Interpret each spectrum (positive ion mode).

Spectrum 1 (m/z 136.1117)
(57.071,2)|(67.055,3) C5H7+ (C4H7N lost)|(95.086,5) C7H11+ (C2H3N lost)|
(109.076,4)|(121.089,3) C8H11N+•|(136.112,100) C9H14N+ (precursor)
Interpretation: The ion is C9H14N+. Elutes at 12.3 min.

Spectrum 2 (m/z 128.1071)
(51.031,1)|(55.055,10) C4H7+ (C3H7NO lost)|(58.066,7) C3H8N+ (C4H6O lost)|
(59.050,1) C3H7O+ (C4H7N lost)|(59.931,3)|(60.045,29) C2H6NO+ (C5H8 lost)|
(69.070,24) C5H9+ (C2H5NO lost)|(83.049,2) C5H7O+ (C2H7N lost)|(98.116,1)|
(100.076,5) C5H10NO+ (C2H4 lost)|(101.060,2)|(104.952,2)|
(118.967,6)|(128.107,100) C7H14NO+ (precursor)
Interpretation: The ion is C7H14NO+. Elutes at 12.5 min.
Ranked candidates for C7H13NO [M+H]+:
- N-cyclopentylacetamide, CC(=O)NC1CCCC1, p=0.08
- 2,4,4-trimethyl-5,6-dihydro-1,3-oxazine, CC1=NC(C)(C)CCO1, p=0.04
- none of these, p=0.88

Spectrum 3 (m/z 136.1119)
(65.040,2)|(95.086,4) C7H11+ (C2H3N lost)|(107.086,3) C8H11+ (CH3N lost)|
(108.081,8) C7H10N+ (C2H4 lost)|(109.101,3) C8H13+ (HCN lost)|(136.112,100) C9H14N+ (precursor)
Interpretation: The ion is C9H14N+. Elutes at 12.8 min.

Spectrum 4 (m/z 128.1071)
(55.055,5) C4H7+ (C3H7NO lost)|(58.066,7) C3H8N+ (C4H6O lost)|(59.931,3)|
(60.045,27) C2H6NO+ (C5H8 lost)|(69.070,19) C5H9+ (C2H5NO lost)|(83.049,2) C5H7O+ (C2H7N lost)|
(86.097,1)|(100.076,6) C5H10NO+ (C2H4 lost)|(118.967,3)|
(128.107,100) C7H14NO+ (precursor)
Interpretation: The ion is C7H14NO+. Elutes at 13.0 min.
Ranked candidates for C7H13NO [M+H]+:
- N-cyclopentylacetamide, CC(=O)NC1CCCC1, p=0.09
- 2,4,4-trimethyl-5,6-dihydro-1,3-oxazine, CC1=NC(C)(C)CCO1, p=0.04
- none of these, p=0.87

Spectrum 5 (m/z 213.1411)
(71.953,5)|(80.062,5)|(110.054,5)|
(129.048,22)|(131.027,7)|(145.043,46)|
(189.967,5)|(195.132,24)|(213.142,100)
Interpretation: No confident match or formula. Elutes at 13.3 min.

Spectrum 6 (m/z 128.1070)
(55.055,4) C4H7+ (C3H7NO lost)|(58.066,7) C3H8N+ (C4H6O lost)|(59.931,2)|
(60.045,29) C2H6NO+ (C5H8 lost)|(69.070,25) C5H9+ (C2H5NO lost)|(83.049,1)|
(100.076,6) C5H10NO+ (C2H4 lost)|(118.968,2)|(128.107,100) C7H14NO+ (precursor)
Interpretation: The ion is C7H14NO+. Elutes at 13.5 min.
Ranked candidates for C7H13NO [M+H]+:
- N-cyclopentylacetamide, CC(=O)NC1CCCC1, p=0.09
- 2,4,4-trimethyl-5,6-dihydro-1,3-oxazine, CC1=NC(C)(C)CCO1, p=0.04
- none of these, p=0.87

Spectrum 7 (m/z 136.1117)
(62.929,1)|(64.928,1)|(91.054,1) C7H7+ (C2H7N lost)|
(93.057,1)|(94.065,1) C6H8N+ (C3H6 lost)|(95.060,1)|
(96.068,1)|(96.081,1) C6H10N+ (C3H4 lost)|(108.081,15) C7H10N+ (C2H4 lost)|
(109.076,4)|(109.084,1)|(119.060,1)|
(121.089,2) C8H11N+•|(136.112,100) C9H14N+ (precursor)
Interpretation: The ion is C9H14N+. Elutes at 13.8 min.

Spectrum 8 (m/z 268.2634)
(55.055,12) C4H7+|(57.070,16) C4H9+|(60.045,23) C2H6NO+|
(69.070,37) C5H9+|(71.086,14) C5H11+|(83.086,34) C6H11+|
(85.101,7) C6H13+|(97.101,22) C7H13+|(111.117,16) C8H15+|
(125.132,8) C9H17+|(139.148,4) C10H19+|(226.253,43) C15H32N+ (C2H2O lost)|
(227.256,3)|(268.263,100) C17H34NO+ (precursor)
Interpretation: Tentative composition C17H34NO+. Elutes at 13.9 min.

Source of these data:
Instrument: Q Exactive
Study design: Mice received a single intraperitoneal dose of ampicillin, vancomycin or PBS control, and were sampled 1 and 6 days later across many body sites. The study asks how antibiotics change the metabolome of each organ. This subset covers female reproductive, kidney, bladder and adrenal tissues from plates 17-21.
Run type: blank
Method: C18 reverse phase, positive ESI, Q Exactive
Project: ABX 3D Mouse Plates 17-21
